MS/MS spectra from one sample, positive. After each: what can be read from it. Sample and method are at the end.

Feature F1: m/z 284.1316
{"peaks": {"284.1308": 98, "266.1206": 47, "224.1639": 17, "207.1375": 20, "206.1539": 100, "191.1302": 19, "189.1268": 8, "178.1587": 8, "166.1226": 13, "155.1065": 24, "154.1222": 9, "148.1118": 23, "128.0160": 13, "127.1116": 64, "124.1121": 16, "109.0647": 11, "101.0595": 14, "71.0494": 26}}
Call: Likely formula C14H21NO3S ([M+H]+, ion C14H22NO3S+). Observed at 3.5 min.
Peaks:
- 71.0494 C4H7O+
- 101.0595 C5H9O2+
- 109.0647 C7H9O+
- 124.1121 C8H14N+
- 127.1116 C8H15O+
- 128.0160 C5H6NOS+
- 148.1118 C10H14N+
- 154.1222 C9H16NO+
- 155.1065 C9H15O2+
- 166.1226 C10H16NO+
- 178.1587 C12H20N+
- 189.1268 C13H17O+
- 191.1302 C12H17NO+•
- 206.1539 C13H20NO+
- 207.1375 C13H19O2+
- 224.1639 C13H22NO2+
- 266.1206 C14H20NO2S+
- 284.1308 C14H22NO3S+ precursor

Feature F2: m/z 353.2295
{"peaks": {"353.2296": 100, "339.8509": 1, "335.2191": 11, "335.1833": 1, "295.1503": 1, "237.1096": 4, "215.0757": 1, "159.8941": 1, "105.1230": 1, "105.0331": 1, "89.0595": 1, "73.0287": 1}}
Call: Likely formula C18H34O5 ([M+Na]+, ion C18H34NaO5+). Observed at 3.4 min.
Peaks:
- 73.0287 C3H5O2+
- 105.0331 C7H5O+
- 237.1096 C11H18NaO4+
- 335.2191 C18H32NaO4+
- 353.2296 C18H34NaO5+ precursor

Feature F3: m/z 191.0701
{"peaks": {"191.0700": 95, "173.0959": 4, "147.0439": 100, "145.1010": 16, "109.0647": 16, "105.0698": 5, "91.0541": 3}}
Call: The ion is C11H11O3+. Observed at 3.3 min.
Peaks:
- 105.0698 C8H9+
- 109.0647 C7H9O+
- 147.0439 C9H7O2+
- 191.0700 C11H11O3+ precursor

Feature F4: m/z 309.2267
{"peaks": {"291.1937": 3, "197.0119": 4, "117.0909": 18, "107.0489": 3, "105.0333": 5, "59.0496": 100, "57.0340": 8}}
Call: Likely formula C15H32O6 ([M+H]+, ion C15H33O6+). Likely class: Organooxygen compounds. Observed at 3.4 min.
Structure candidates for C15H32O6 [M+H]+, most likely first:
- PPG (5), CC(O)COC(C)COC(C)COC(C)COC(C)CO (0.28)
- CC(O)COCC(C)OC(C)COCC(C)OC(C)CO (0.08)
- CC(O)COC(C)COCC(C)OCC(C)OCC(C)O (0.04)
- OCCCOCCCOCCCOCCCOCCCO (0.03)
- something else (0.57)
Peaks:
- 57.0340 C3H5O+
- 59.0496 C3H7O+
- 105.0333 C7H5O+
- 117.0909 C6H13O2+

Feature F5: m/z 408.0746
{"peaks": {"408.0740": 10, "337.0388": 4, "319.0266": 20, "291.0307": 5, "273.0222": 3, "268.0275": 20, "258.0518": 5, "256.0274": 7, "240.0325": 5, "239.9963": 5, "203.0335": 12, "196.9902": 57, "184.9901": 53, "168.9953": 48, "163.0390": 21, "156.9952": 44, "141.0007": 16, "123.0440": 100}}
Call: Precursor ion composition C18H18NO8S+; no structure assigned. Observed at 3.5 min.
Peaks:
- 123.0440 C7H7O2+
- 141.0007 C6H5O2S+
- 156.9952 C6H5O3S+
- 163.0390 C9H7O3+
- 168.9953 C7H5O3S+
- 184.9901 C7H5O4S+
- 196.9902 C8H5O4S+
- 203.0335 C11H7O4+
- 239.9963 C9H6NO5S+
- 240.0325 C10H10NO4S+
- 256.0274 C10H10NO5S+
- 268.0275 C11H10NO5S+
- 319.0266 C15H11O6S+
- 408.0740 C18H18NO8S+ precursor

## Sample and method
MS platform: Q Exactive
Run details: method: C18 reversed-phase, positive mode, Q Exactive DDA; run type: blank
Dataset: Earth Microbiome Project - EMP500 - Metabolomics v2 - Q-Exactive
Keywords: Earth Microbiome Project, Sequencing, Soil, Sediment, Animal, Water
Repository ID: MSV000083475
